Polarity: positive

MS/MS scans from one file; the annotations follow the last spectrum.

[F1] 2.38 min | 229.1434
- 81.0700 (187) = C6H9+ loss of C6H12O4
- 85.0648 (153) = C5H9O+ loss of C7H12O3
- 93.0699 (157) = C7H9+ loss of C5H12O4
- 95.0491 (310) = C6H7O+ loss of C6H14O3
- 95.0855 (190) = C7H11+ loss of C5H10O4
- 99.0441 (450) = C5H7O2+ loss of C7H14O2
- 105.0700 (138) = C8H9+ loss of C4H12O4
- 107.0856 (226) = C8H11+ loss of C4H10O4
- 109.0649 (216) = C7H9O+ loss of C5H12O3
- 121.1013 (140) = C9H13+ loss of C3H8O4
- 123.0806 (155) = C8H11O+ loss of C4H10O3
- 125.0599 (285) = C7H9O2+ loss of C5H12O2
- 131.0858 (138) = C10H11+ loss of C2H10O4
- 133.1014 (126) = C10H13+ loss of C2H8O4
- 135.0806 (264) = C9H11O+ loss of C3H10O3
- 149.0962 (335) = C10H13O+ loss of C2H8O3
- 151.1117 (113) = C10H15O+ loss of C2H6O3
- 153.0911 (475) = C9H13O2+ loss of C3H8O2
- 159.0805 (254) = C11H11O+ loss of CH10O3
- 165.1275 (120) = C11H17O+ loss of CH2O2 + H2O
- 167.1067 (247) = C10H15O2+ loss of C2H6O2
- 172.1333 (176)
- 175.1120 (116) = C12H15O+ loss of 3 H2O
- 177.0912 (1000) = C11H13O2+ loss of CH8O2
- 193.1227 (247) = C12H17O2+ loss of 2 H2O
- 195.1020 (838) = C11H15O3+ loss of CH6O
- 211.1329 (107) = C12H19O3+ loss of H2O
- 213.1123 (278) = C11H17O4+ loss of CH4
[F2] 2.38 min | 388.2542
- 87.0441 (43) = C4H7O2+
- 89.0597 (1000) = C4H9O2+ (*CCOCCO)
- 90.0630 (46)
- 133.0861 (551) = C6H13O3+ (*CCOCCOCCO)
- 177.1123 (120) = C8H17O4+ (*CCOCCOCCOCCO)
- 371.2274 (123) = C16H35O9+ loss of NH3
[F3] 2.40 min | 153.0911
- 55.0547 (88) = C4H7+ loss of C5H6O2
- 67.0546 (180) = C5H7+ loss of C4H6O2
- 71.0494 (204) = C4H7O+ loss of C5H6O
- 72.9374 (196)
- 79.0544 (338) = C6H7+ loss of C3H6O2
- 81.0700 (186) = C6H9+ loss of C3H4O2
- 90.9477 (75)
- 91.0543 (146) = C7H7+ loss of C2H6O2
- 93.0699 (669) = C7H9+ loss of C2H4O2
- 95.0492 (1000) = C6H7O+ loss of C3H6O
- 95.0855 (146) = C7H11+ loss of C2H2O2
- 97.0285 (78) = C5H5O2+ loss of C4H8
- 97.0649 (95) = C6H9O+ loss of C3H4O
- 107.0856 (479) = C8H11+ loss of CH2O2
- 108.0809 (130)
- 109.0649 (165) = C7H9O+ loss of C2H4O
- 109.1013 (183) = C8H13+ loss of CO2
- 111.0442 (176) = C6H7O2+ loss of C3H6
- 111.0806 (400) = C7H11O+ loss of C2H2O
- 113.9638 (743)
- 125.0963 (343) = C8H13O+ loss of CO
- 126.0916 (285)
- 127.1121 (122)
- 130.0171 (161)
- 131.9746 (126)
- 135.0807 (335) = C9H11O+ loss of H2O
- 136.0761 (112)
- 153.0911 (400) = precursor
[F4] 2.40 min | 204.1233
- 79.0543 (87) = C6H7+ loss of C3H11NO4
- 81.0700 (213) = C6H9+ loss of C3H9NO4
- 95.0855 (235) = C7H11+ loss of C2H7NO4
- 105.0699 (83) = C8H9+ loss of CH9NO4
- 123.0805 (1000) = C8H11O+ loss of CH7NO3
- 124.0839 (89)
- 141.0912 (380) = C8H13O2+ loss of CH5NO2
- 151.0754 (306) = C9H11O2+ loss of 2 H2O + NH3
- 169.0859 (347) = C9H13O3+ loss of H2O + NH3
- 187.0967 (677) = C9H15O4+ loss of NH3
- 188.1000 (76)
[F5] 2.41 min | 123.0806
- 55.0184 (46) = C3H3O+ loss of C5H8
- 55.0547 (50) = C4H7+ loss of C4H4O
- 56.9653 (64)
- 67.0546 (461) = C5H7+ loss of C3H4O
- 70.0129 (65)
- 79.0180 (266) = C5H3O+ loss of C3H8
- 79.0544 (1000) = C6H7+ loss of C2H4O
- 80.0577 (72)
- 81.0700 (334) = C6H9+ loss of C2H2O
- 83.0493 (53) = C5H7O+ loss of C3H4
- 88.0232 (78)
- 93.0699 (89) = C7H9+ loss of CH2O
- 95.0492 (140) = C6H7O+ loss of C2H4
- 95.0855 (733) = C7H11+ loss of CO
- 96.0444 (41)
- 96.0889 (62)
- 100.0243 (56)
- 105.0700 (260) = C8H9+ loss of H2O
- 107.0856 (104)
- 123.0806 (836) = precursor
[F6] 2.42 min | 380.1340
- 70.0655 (106)
- 72.0810 (140)
- 86.0965 (134)
- 120.0809 (175)
- 123.0442 (317) = C7H7O2+
- 137.0236 (185) = C7H5O3+
- 139.0393 (427) = C7H7O3+
- 149.0598 (472) = C9H9O2+
- 151.0390 (152) = C8H7O3+
- 163.0389 (1000) = C9H7O3+
- 164.0423 (116)
- 165.0548 (629) = C9H9O3+
- 181.0497 (415) = C9H9O4+ loss of C9H13NO4
- 189.0550 (130) = C11H9O3+ loss of C7H13NO5
- 191.0706 (523) = C11H11O3+ loss of C7H11NO5
- 193.0500 (347) = C10H9O4+ loss of C8H13NO4
- 209.0811 (289) = C11H13O4+ loss of C7H9NO4
- 211.0603 (536) = C10H11O5+ loss of C8H11NO3
- 217.0496 (559) = C12H9O4+ loss of C6H13NO4
- 223.0603 (101) = C11H11O5+ loss of C7H11NO3
- 235.0600 (175) = C12H11O5+ loss of C6H11NO3
- 235.1072 (96)
- 253.0707 (272) = C12H13O6+ loss of C6H9NO2
- 285.0758 (133) = C16H13O5+ loss of C2H9NO3
- 309.0753 (159) = C18H13O5+ loss of H9NO3
- 327.0862 (682) = C18H15O6+ loss of 2 H2O + NH3
- 328.0895 (129)
- 345.0966 (225) = C18H17O7+ loss of H2O + NH3
[F7] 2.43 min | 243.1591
- 71.0494 (147) = C4H7O+ loss of C9H16O3
- 81.0700 (188) = C6H9+ loss of C7H14O4
- 83.0492 (155) = C5H7O+ loss of C8H16O3
- 95.0492 (1000) = C6H7O+ loss of C7H16O3
- 95.0856 (204) = C7H11+ loss of C6H12O4
- 99.0441 (575) = C5H7O2+ loss of C8H16O2
- 101.0598 (351) = C5H9O2+ loss of C8H14O2
- 105.0700 (156) = C8H9+ loss of C5H14O4
- 107.0856 (365) = C8H11+ loss of C5H12O4
- 109.0649 (480) = C7H9O+ loss of C6H14O3
- 109.1013 (192) = C8H13+ loss of C5H10O4
- 119.0857 (192) = C9H11+ loss of C4H12O4
- 121.1014 (197) = C9H13+ loss of C4H10O4
- 123.0806 (599) = C8H11O+ loss of C5H12O3
- 125.0963 (368) = C8H13O+ loss of C5H10O3
- 137.0964 (111) = C9H13O+ loss of C4H10O3
- 141.0913 (162) = C8H13O2+ loss of C5H10O2
- 143.1069 (307) = C8H15O2+ loss of C5H8O2
- 147.1171 (114) = C11H15+ loss of C2H8O4
- 149.0962 (966) = C10H13O+ loss of C3H10O3
- 151.0756 (115)
- 153.0911 (442) = C9H13O2+ loss of C4H10O2
- 161.1325 (116) = C12H17+ loss of CH6O4
- 167.1068 (226) = C10H15O2+ loss of C3H8O2
- 189.1277 (133) = C13H17O+ loss of 3 H2O
- 207.1382 (928) = C13H19O2+ loss of 2 H2O
- 208.1416 (147)
- 225.1484 (147) = C13H21O3+ loss of H2O
[F8] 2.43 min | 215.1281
- 71.0494 (311) = C4H7O+ loss of C7H12O3
- 81.0700 (750) = C6H9+ loss of C5H10O4
- 93.0700 (361) = C7H9+ loss of C4H10O4
- 95.0492 (576) = C6H7O+ loss of C5H12O3
- 95.0856 (280) = C7H11+ loss of C4H8O4
- 101.0598 (338) = C5H9O2+ loss of C6H10O2
- 107.0857 (244) = C8H11+ loss of C3H8O4
- 109.0650 (332) = C7H9O+ loss of C4H10O3
- 109.1013 (236) = C8H13+ loss of C3H6O4
- 111.0806 (345) = C7H11O+ loss of C4H8O3
- 114.0916 (194)
- 119.0858 (261) = C9H11+ loss of C2H8O4
- 123.0806 (214) = C8H11O+ loss of C3H8O3
- 125.0059 (249)
- 127.1120 (776) = C8H15O+ loss of C3H4O3
- 129.0548 (199) = C6H9O3+ loss of C5H10O
- 132.0811 (608)
- 133.1015 (309) = C10H13+ loss of CH6O4
- 135.0809 (212) = C9H11O+ loss of C2H8O3
- 137.0964 (400) = C9H13O+ loss of C2H6O3
- 139.0757 (234) = C8H11O2+ loss of C3H8O2
- 151.1118 (762) = C10H15O+ loss of CH2O2 + H2O
- 153.0912 (318) = C9H13O2+ loss of C2H6O2
- 155.1067 (1000) = C9H15O2+ loss of C2H4O2
- 161.0962 (206) = C11H13O+ loss of 3 H2O
- 179.1069 (892) = C11H15O2+ loss of 2 H2O
- 181.0862 (392) = C10H13O3+ loss of CH6O
- 197.1176 (706) = C11H17O3+ loss of H2O
[F9] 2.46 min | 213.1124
- 71.0494 (328) = C4H7O+ loss of C7H10O3
- 81.0700 (487) = C6H9+ loss of C5H8O4
- 85.0649 (321) = C5H9O+ loss of C6H8O3
- 93.0699 (550) = C7H9+ loss of C4H8O4
- 95.0492 (407) = C6H7O+ loss of C5H10O3
- 95.0856 (469) = C7H11+ loss of C4H6O4
- 97.0648 (368) = C6H9O+ loss of C5H8O3
- 99.0441 (384) = C5H7O2+ loss of C6H10O2
- 107.0856 (768) = C8H11+ loss of C3H6O4
- 109.0649 (482) = C7H9O+ loss of C4H8O3
- 109.1014 (286) = C8H13+ loss of C3H4O4
- 119.0857 (316) = C9H11+ loss of C2H6O4
- 125.0963 (310) = C8H13O+ loss of C3H4O3
- 127.1120 (324) = C8H15O+ loss of C3H2O3
- 135.0807 (499) = C9H11O+ loss of C2H6O3
- 135.1171 (373) = C10H15+ loss of CH2O4
- 137.0965 (557) = C9H13O+ loss of C2H4O3
- 139.0393 (842) = C7H7O3+ loss of C4H10O
- 149.0963 (681) = C10H13O+ loss of CH2O2 + H2O
- 151.1119 (332) = C10H15O+ loss of CH2O3
- 153.0911 (575) = C9H13O2+ loss of C2H4O2
- 155.0704 (543) = C8H11O3+ loss of C3H6O
- 155.1068 (1000) = C9H15O2+ loss of C2H2O2
- 167.1068 (684) = C10H15O2+ loss of CH2O2
- 177.0912 (724) = C11H13O2+ loss of 2 H2O
- 179.1068 (337)
- 195.1020 (458) = C11H15O3+ loss of H2O
- 197.1178 (279)
[F10] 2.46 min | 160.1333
- 56.9428 (47)
- 62.0605 (1000) = C2H8NO+ loss of C6H10O
- 71.0858 (365) = C5H11+ loss of C3H7NO2
- 72.9374 (111)
- 90.9478 (72)
- 97.0651 (49) = C6H9O+ loss of C2H9NO
- 99.0805 (212) = C6H11O+ loss of C2H7NO
- 105.0700 (77)
- 113.9639 (806)
- 119.0859 (89)
- 131.9746 (289)
- 137.9874 (44)
- 138.0345 (72)
- 141.9591 (68)
- 142.1228 (71) = C8H16NO+ loss of H2O
- 143.1069 (208) = C8H15O2+ loss of NH3
- 160.1334 (94) = precursor
[F11] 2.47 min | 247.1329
- 61.0400 (304)
- 95.0492 (697) = C6H7O+ loss of C9H12O2
- 95.0856 (341) = C7H11+ loss of C8H8O3
- 99.0442 (491) = C5H7O2+ loss of C10H12O
- 105.0700 (439) = C8H9+ loss of C7H10O3
- 107.0856 (419) = C8H11+ loss of C7H8O3
- 109.0650 (461) = C7H9O+ loss of C8H10O2
- 119.0857 (608) = C9H11+ loss of C6H8O3
- 123.0807 (1000) = C8H11O+ loss of C7H8O2
- 124.0875 (500)
- 131.0859 (355) = C10H11+ loss of C5H8O3
- 135.0807 (435) = C9H11O+ loss of C6H8O2
- 145.1015 (541) = C11H13+ loss of C4H6O3
- 149.0963 (527) = C10H13O+ loss of C5H6O2
- 153.0912 (778) = C9H13O2+ loss of C6H6O
- 159.0806 (540) = C11H11O+ loss of C4H8O2
- 159.1169 (317) = C12H15+ loss of C3H4O3
- 177.0913 (373) = C11H13O2+ loss of C4H6O
- 187.1122 (307) = C13H15O+ loss of C2H4O2
- 193.1228 (379) = C12H17O2+ loss of C3H2O
- 199.1122 (975) = C14H15O+ loss of CH4O2
- 201.1278 (296) = C14H17O+ loss of CH2O2
- 211.1121 (395) = C15H15O+ loss of 2 H2O
- 211.1332 (465)
- 213.1124 (656)
- 217.1225 (344) = C14H17O2+ loss of CH2O
- 229.1226 (327) = C15H17O2+ loss of H2O
- 247.1329 (801) = precursor
[F12] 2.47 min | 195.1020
- 81.0701 (427) = C6H9+ loss of C5H6O3
- 83.0494 (297) = C5H7O+ loss of C6H8O2
- 89.0598 (482)
- 93.0700 (682) = C7H9+ loss of C4H6O3
- 95.0491 (305) = C6H7O+ loss of C5H8O2
- 95.0856 (327) = C7H11+ loss of C4H4O3
- 97.0285 (405) = C5H5O2+ loss of C6H10O
- 97.0649 (286) = C6H9O+ loss of C5H6O2
- 99.0441 (425) = C5H7O2+ loss of C6H8O
- 101.0598 (283) = C5H9O2+ loss of C6H6O
- 105.0700 (327) = C8H9+ loss of C3H6O3
- 107.0857 (708) = C8H11+ loss of C3H4O3
- 109.0650 (423) = C7H9O+ loss of C4H6O2
- 119.0858 (501) = C9H11+ loss of C2H4O3
- 123.0806 (290) = C8H11O+ loss of C3H4O2
- 133.1015 (392) = C10H13+ loss of CH2O3
- 135.0807 (1000) = C9H11O+ loss of C2H4O2
- 135.1172 (491)
- 136.0761 (784)
- 137.0965 (786) = C9H13O+ loss of C2H2O2
- 139.0393 (367) = C7H7O3+ loss of C4H8
- 149.0963 (541) = C10H13O+ loss of CH2O2
- 151.0754 (285) = C9H11O2+ loss of C2H4O
- 151.1120 (341) = C10H15O+ loss of CO2
- 153.0912 (414) = C9H13O2+ loss of C2H2O
- 159.1170 (352)
- 177.0913 (581) = C11H13O2+ loss of H2O
- 195.1021 (558) = precursor
[F13] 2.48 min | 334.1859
- 70.0654 (427)
- 71.0494 (330) = C4H7O+
- 72.0811 (414)
- 74.0967 (280)
- 81.0700 (309) = C6H9+
- 84.0809 (288)
- 86.0965 (316)
- 95.0491 (659) = C6H7O+
- 95.0855 (290) = C7H11+
- 99.0441 (711) = C5H7O2+
- 101.0598 (301) = C5H9O2+
- 109.0649 (531) = C7H9O+
- 111.0805 (344) = C7H11O+
- 116.0707 (367)
- 120.0810 (385)
- 123.0808 (300) = C8H11O+
- 127.1120 (291) = C8H15O+
- 153.0913 (378) = C9H13O2+ loss of C6H15NO5
- 155.1069 (306) = C9H15O2+ loss of C6H13NO5
- 156.1021 (405) = C8H14NO2+ loss of C7H14O5
- 165.0911 (340) = C10H13O2+ loss of C5H15NO5
- 183.1020 (418) = C10H15O3+ loss of C5H13NO4
- 223.1330 (473) = C13H19O3+ loss of C2H9NO4
- 263.1277 (334) = C15H19O4+ loss of H9NO3
- 281.1385 (1000) = C15H21O5+ loss of 2 H2O + NH3
- 281.1742 (308)
- 299.1491 (511) = C15H23O6+ loss of H2O + NH3
- 334.1840 (451) = precursor
[F14] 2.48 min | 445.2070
- 85.0285 (47) = C4H5O2+
- 95.0491 (56) = C6H7O+
- 105.0700 (51) = C8H9+
- 111.0442 (166) = C6H7O2+
- 119.0857 (52) = C9H11+
- 145.1014 (56) = C11H13+
- 147.0807 (67) = C10H11O+
- 155.1068 (53)
- 159.0805 (61) = C11H11O+
- 159.1168 (67) = C12H15+
- 175.0756 (104) = C11H11O2+
- 187.1121 (73) = C13H15O+
- 189.0913 (47) = C12H13O2+
- 193.0864 (221) = C11H13O3+
- 199.1122 (91) = C14H15O+
- 201.1278 (42) = C14H17O+
- 211.1120 (58) = C15H15O+
- 217.1223 (78) = C14H17O2+
- 229.1223 (60) = C15H17O2+
- 247.1329 (225) = C15H19O3+ loss of C6H14O7
- 265.1434 (1000) = C15H21O4+ loss of C6H12O6
- 266.1468 (185)
[F15] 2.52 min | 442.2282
- 70.0654 (67)
- 81.0700 (74) = C6H9+
- 86.0965 (52)
- 93.0699 (68) = C7H9+
- 95.0491 (61) = C6H7O+
- 105.0700 (72) = C8H9+
- 107.0856 (156) = C8H11+
- 121.1013 (268) = C9H13+
- 135.0807 (56) = C9H11O+
- 135.1170 (88) = C10H15+
- 145.1014 (83) = C11H13+
- 153.0912 (132) = C9H13O2+
- 163.1117 (573) = C11H15O+
- 164.1152 (57)
- 167.1067 (104) = C10H15O2+
- 169.0861 (74) = C9H13O3+
- 181.1225 (895) = C11H17O2+
- 182.1260 (95)
- 185.1176 (78) = C10H17O3+
- 191.1070 (312) = C12H15O2+
- 192.1098 (63)
- 209.1174 (567) = C12H17O3+
- 210.1208 (84)
- 227.1278 (1000) = C12H19O4+
- 228.1310 (118)
- 245.1383 (420) = C12H21O5+ loss of C6H15NO6
- 263.1489 (386) = C12H23O6+ loss of C6H13NO5
- 264.1523 (73)
[F16] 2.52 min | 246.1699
- 83.0856 (298) = C6H11+ loss of C6H13NO4
- 93.0700 (99) = C7H9+ loss of C5H15NO4
- 95.0491 (89) = C6H7O+ loss of C6H17NO3
- 95.0855 (150) = C7H11+ loss of C5H13NO4
- 99.0441 (492) = C5H7O2+ loss of C7H17NO2
- 107.0856 (90) = C8H11+ loss of C4H13NO4
- 109.0650 (181) = C7H9O+ loss of C5H15NO3
- 119.0858 (164) = C9H11+ loss of C3H13NO4
- 123.0807 (256) = C8H11O+ loss of C4H13NO3
- 124.0873 (220)
- 129.0549 (93) = C6H9O3+ loss of C6H15NO
- 133.1014 (171) = C10H13+ loss of C2H11NO4
- 135.0807 (138) = C9H11O+ loss of C3H13NO3
- 137.0964 (98) = C9H13O+ loss of C3H11NO3
- 141.0913 (174) = C8H13O2+ loss of C4H11NO2
- 147.0807 (82) = C10H11O+ loss of C2H13NO3
- 151.1118 (105) = C10H15O+ loss of C2H9NO3
- 153.0911 (887) = C9H13O2+ loss of C3H11NO2
- 165.0910 (287) = C10H13O2+ loss of C2H11NO2
- 169.0860 (461) = C9H13O3+ loss of C3H11NO
- 175.1119 (125) = C12H15O+ loss of H9NO3
- 183.1019 (568) = C10H15O3+ loss of C2H9NO
- 193.1227 (401) = C12H17O2+ loss of 2 H2O + NH3
- 211.0968 (188)
- 211.1331 (1000) = C12H19O3+ loss of H2O + NH3
- 212.1366 (154)
- 213.1121 (83)
- 229.1071 (317)
[F17] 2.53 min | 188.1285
- 55.0547 (76) = C4H7+ loss of C5H11NO3
- 69.0702 (90) = C5H9+ loss of C4H9NO3
- 71.0495 (66) = C4H7O+ loss of C5H11NO2
- 79.0544 (81) = C6H7+ loss of C3H11NO3
- 81.0700 (87) = C6H9+ loss of C3H9NO3
- 83.0856 (258) = C6H11+ loss of C3H7NO3
- 93.0699 (129) = C7H9+ loss of C2H9NO3
- 95.0855 (126) = C7H11+ loss of C2H7NO3
- 97.0648 (85) = C6H9O+ loss of C3H9NO2
- 97.1012 (127) = C7H13+ loss of C2H5NO3
- 107.0856 (253) = C8H11+ loss of CH7NO3
- 110.0601 (161) = C6H8NO+ loss of C3H10O2
- 110.0965 (428) = C7H12N+ loss of C2H6O3
- 111.0806 (148) = C7H11O+ loss of C2H7NO2
- 123.0805 (110) = C8H11O+ loss of CH7NO2
- 124.1122 (68) = C8H14N+ loss of CH2O2 + H2O
- 125.0963 (306) = C8H13O+ loss of CH5NO2
- 135.0807 (176) = C9H11O+ loss of 2 H2O + NH3
- 138.0916 (1000) = C8H12NO+ loss of CH6O2
- 139.0950 (105)
- 140.1072 (150) = C8H14NO+ loss of CH4O2
- 142.1229 (119) = C8H16NO+ loss of CH2O2
- 152.1071 (78) = C9H14NO+ loss of 2 H2O
- 153.0911 (198) = C9H13O2+ loss of H2O + NH3
- 156.1019 (337) = C8H14NO2+ loss of CH4O
- 170.1176 (892) = C9H16NO2+ loss of H2O
- 170.1537 (71)
- 171.1211 (88)
[F18] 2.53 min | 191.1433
- 79.0543 (68) = C6H7+ loss of C7H12O
- 91.0542 (159) = C7H7+ loss of C6H12O
- 93.0699 (170) = C7H9+ loss of C6H10O
- 95.0492 (98) = C6H7O+ loss of C7H12
- 95.0855 (64) = C7H11+ loss of C6H8O
- 105.0700 (217) = C8H9+ loss of C5H10O
- 107.0856 (215) = C8H11+ loss of C5H8O
- 109.0649 (81) = C7H9O+ loss of C6H10
- 119.0857 (208) = C9H11+ loss of C4H8O
- 121.0649 (84) = C8H9O+ loss of C5H10
- 121.1013 (87) = C9H13+ loss of C4H6O
- 128.0195 (101)
- 131.0858 (340) = C10H11+ loss of C3H8O
- 133.0651 (63) = C9H9O+ loss of C4H10
- 133.1014 (1000) = C10H13+ loss of C3H6O
- 135.0806 (286) = C9H11O+ loss of C4H8
- 145.1012 (156) = C11H13+ loss of C2H6O
- 146.0603 (219)
- 147.1170 (266) = C11H15+ loss of C2H4O
- 149.0598 (76)
- 149.0962 (164) = C10H13O+ loss of C3H6
- 149.1326 (68) = C11H17+ loss of C2H2O
- 151.1118 (70) = C10H15O+ loss of C3H4
- 167.9773 (72)
- 173.0963 (79)
- 173.1327 (283) = C13H17+ loss of H2O
- 175.1119 (132) = C12H15O+ loss of CH4
- 191.1431 (202) = precursor
[F19] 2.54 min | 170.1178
- 55.0547 (430) = C4H7+ loss of C5H9NO2
- 67.0546 (255) = C5H7+ loss of C4H9NO2
- 69.0702 (216) = C5H9+ loss of C4H7NO2
- 71.0494 (185) = C4H7O+ loss of C5H9NO
- 79.0544 (304) = C6H7+ loss of C3H9NO2
- 81.0700 (382) = C6H9+ loss of C3H7NO2
- 83.0856 (562) = C6H11+ loss of C3H5NO2
- 93.0699 (435) = C7H9+ loss of C2H7NO2
- 95.0855 (264) = C7H11+ loss of C2H5NO2
- 97.0649 (218) = C6H9O+ loss of C3H7NO
- 97.1012 (371) = C7H13+ loss of C2H3NO2
- 99.0440 (338) = C5H7O2+ loss of C4H9N
- 100.1121 (1000) = C6H14N+ loss of C3H2O2
- 107.0856 (709) = C8H11+ loss of CH5NO2
- 109.0649 (219) = C7H9O+ loss of C2H7NO
- 109.1013 (346) = C8H13+ loss of CH3NO2
- 110.0602 (241) = C6H8NO+ loss of C3H8O
- 110.0966 (221) = C7H12N+ loss of C2H4O2
- 111.0442 (194) = C6H7O2+ loss of C3H9N
- 111.0806 (546) = C7H11O+ loss of C2H5NO
- 124.1124 (183) = C8H14N+ loss of CH2O2
- 125.0963 (761) = C8H13O+ loss of CH3NO
- 135.0806 (272) = C9H11O+ loss of H2O + NH3
- 138.0917 (344) = C8H12NO+ loss of CH4O
- 148.9772 (221)
- 151.0756 (246)
- 153.0911 (391) = C9H13O2+ loss of NH3
- 170.1177 (452) = precursor
[F20] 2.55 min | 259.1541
- 95.0491 (391) = C6H7O+ loss of C7H16O4
- 95.0855 (248) = C7H11+ loss of C6H12O5
- 97.0649 (535) = C6H9O+ loss of C7H14O4
- 99.0442 (447) = C5H7O2+ loss of C8H16O3
- 101.0599 (385) = C5H9O2+ loss of C8H14O3
- 107.0856 (266) = C8H11+ loss of C5H12O5
- 111.0806 (431) = C7H11O+ loss of C6H12O4
- 119.0858 (271) = C9H11+ loss of C4H12O5
- 123.0806 (331) = C8H11O+ loss of C5H12O4
- 125.0963 (249) = C8H13O+ loss of C5H10O4
- 139.0757 (283) = C8H11O2+ loss of C5H12O3
- 147.0808 (244) = C10H11O+ loss of C3H12O4
- 149.0963 (312) = C10H13O+ loss of C3H10O4
- 161.0961 (373) = C11H13O+ loss of C2H10O4
- 163.1119 (245) = C11H15O+ loss of C2H8O4
- 165.0912 (562) = C10H13O2+ loss of C3H10O3
- 179.1069 (610) = C11H15O2+ loss of C2H8O3
- 183.1020 (377) = C10H15O3+ loss of C3H8O2
- 189.0914 (356) = C12H13O2+ loss of CH10O3
- 195.1020 (258) = C11H15O3+ loss of C2H8O2
- 205.1226 (390) = C13H17O2+ loss of 3 H2O
- 207.1018 (945) = C12H15O3+ loss of CH8O2
- 207.1382 (313)
- 223.1329 (526) = C13H19O3+ loss of 2 H2O
- 225.1122 (961) = C12H17O4+ loss of CH6O
- 240.1958 (262)
- 241.1436 (253) = C13H21O4+ loss of H2O
- 243.1228 (1000) = C12H19O5+ loss of CH4
[F21] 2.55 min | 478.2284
- 57.0340 (55) = C3H5O+
- 69.0338 (407) = C4H5O+
- 85.0285 (350) = C4H5O2+
- 87.0441 (432) = C4H7O2+
- 89.0597 (64)
- 97.0285 (753) = C5H5O2+
- 107.0492 (795) = C7H7O+
- 108.0525 (51)
- 115.0391 (1000) = C5H7O3+
- 116.0425 (58)
- 127.0392 (104) = C6H7O3+
- 131.0494 (84) = C9H7O+
- 133.0498 (652) = C5H9O4+
- 145.0497 (150) = C6H9O4+
- 149.0599 (391) = C9H9O2+
- 149.0962 (378) = C10H13O+
- 150.0762 (176) = C5H12NO4+
- 150.0995 (42)
- 173.0599 (90) = C11H9O2+
- 173.0963 (158) = C12H13O+
- 185.0964 (63) = C13H13O+
- 191.1069 (137) = C12H15O2+
- 203.0707 (127) = C12H11O3+
- 215.1066 (96) = C14H15O2+
- 233.0808 (46) = C13H13O4+
- 233.1173 (57) = C14H17O3+
- 245.1171 (134) = C15H17O3+
- 275.1278 (55)
[F22] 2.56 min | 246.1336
- 95.0855 (47) = C7H11+ loss of C4H9NO5
- 99.0441 (148) = C5H7O2+ loss of C6H13NO3
- 109.0649 (59) = C7H9O+ loss of C4H11NO4
- 119.0858 (57) = C9H11+ loss of C2H9NO5
- 121.1014 (158) = C9H13+ loss of C2H7NO5
- 123.0806 (79) = C8H11O+ loss of C3H9NO4
- 124.0873 (105)
- 125.0964 (42) = C8H13O+ loss of C3H7NO4
- 133.1015 (67) = C10H13+ loss of CH7NO5
- 135.1171 (62) = C10H15+ loss of CH5NO5
- 141.0913 (121) = C8H13O2+ loss of C3H7NO3
- 147.0807 (43) = C10H11O+ loss of CH9NO4
- 153.0911 (165) = C9H13O2+ loss of C2H7NO3
- 163.1117 (41)
- 165.0911 (134) = C10H13O2+ loss of CH7NO3
- 169.0860 (1000) = C9H13O3+ loss of C2H7NO2
- 170.0894 (104)
- 175.1119 (43)
- 183.1019 (528) = C10H15O3+ loss of CH5NO2
- 184.1052 (66)
- 189.0913 (111)
- 191.1069 (47)
- 193.0864 (111) = C11H13O3+ loss of 2 H2O + NH3
- 193.1228 (128)
- 211.0968 (200) = C11H15O4+ loss of H2O + NH3
- 211.1331 (180)
- 229.1070 (535) = C11H17O5+ loss of NH3
- 230.1103 (76)

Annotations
F1 (229.1434): Ion C12H21O4+, likely [M+H]+ of C12H20O4; structure open.
F2 (388.2542): [M+NH4]+ of C16H34O9: Octaethylene glycol, OCCOCCOCCOCCOCCOCCOCCOCCO. Likely class: Organooxygen compounds.
Structure candidates for C16H34O9 [M+NH4]+, most likely first: Octaethylene glycol, OCCOCCOCCOCCOCCOCCOCCOCCO, p=0.90; something else, p=0.10
F3 (153.0911): The ion is C9H13O2+.
F4 (204.1233): The ion is C9H18NO4+.
F5 (123.0806): The ion is C8H11O+.
F6 (380.1340): Ion C18H22NO8+, likely [M+NH4]+ of C18H18O8; structure open.
F7 (243.1591): The ion is C13H23O4+.
F8 (215.1281): The ion is C11H19O4+.
F9 (213.1124): The ion is C11H17O4+.
F10 (160.1333): The ion is C8H18NO2+. Likely class: Organonitrogen compounds.
F11 (247.1329): The ion is C15H19O3+.
F12 (195.1020): The ion is C11H15O3+. Co-elutes with F9, which gives this ion as a fragment: possibly formed in the source.
F13 (334.1859): The ion is C15H28NO7+.
F14 (445.2070): C21H32O10, [M+H]+, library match (level 2). SMILES C(=CC1(O)C2(C)COC1(C)CC(OC1OC(CO)C(O)C(O)C1O)C2)C(C)=CC(=O)O A positional isomer or stereoisomer could give the same spectrum.
F15 (442.2282): Ion C18H36NO11+, likely [M+NH4]+ of C18H32O11; structure open.
F16 (246.1699): Ion C12H24NO4+, likely [M+NH4]+ of C12H20O4; structure open.
Structure candidates for C12H20O4 [M+NH4]+, most likely first: CC(=O)CCC(=O)CCCCCCC(=O)O (in silico), p=0.06; 3-(5,6-dihydroxyheptyl)-4-methyl-2H-furan-5-one, CC1=C(CCCCC(O)C(C)O)COC1=O, p=0.04; something else, p=0.90
F17 (188.1285): Ion C9H18NO3+, likely [M+H]+ of C9H17NO3; structure open.
F18 (191.1433): The ion is C13H19O+.
F19 (170.1178): The ion is C9H16NO2+.
F20 (259.1541): Best ion formula, uncertain: C13H23O5+. Another ion of the same compound would help confirm this.
F21 (478.2284): C21H32O11, [M+NH4]+, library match (level 2). SMILES OC1C(OC(C)CCc2ccc(O)cc2)OC(COC2OCC(O)(CO)C2O)C(O)C1O A positional isomer or stereoisomer could give the same spectrum. Compound class: Lipids and lipid-like molecules > Fatty Acyls.
F22 (246.1336): The ion is C11H20NO5+.
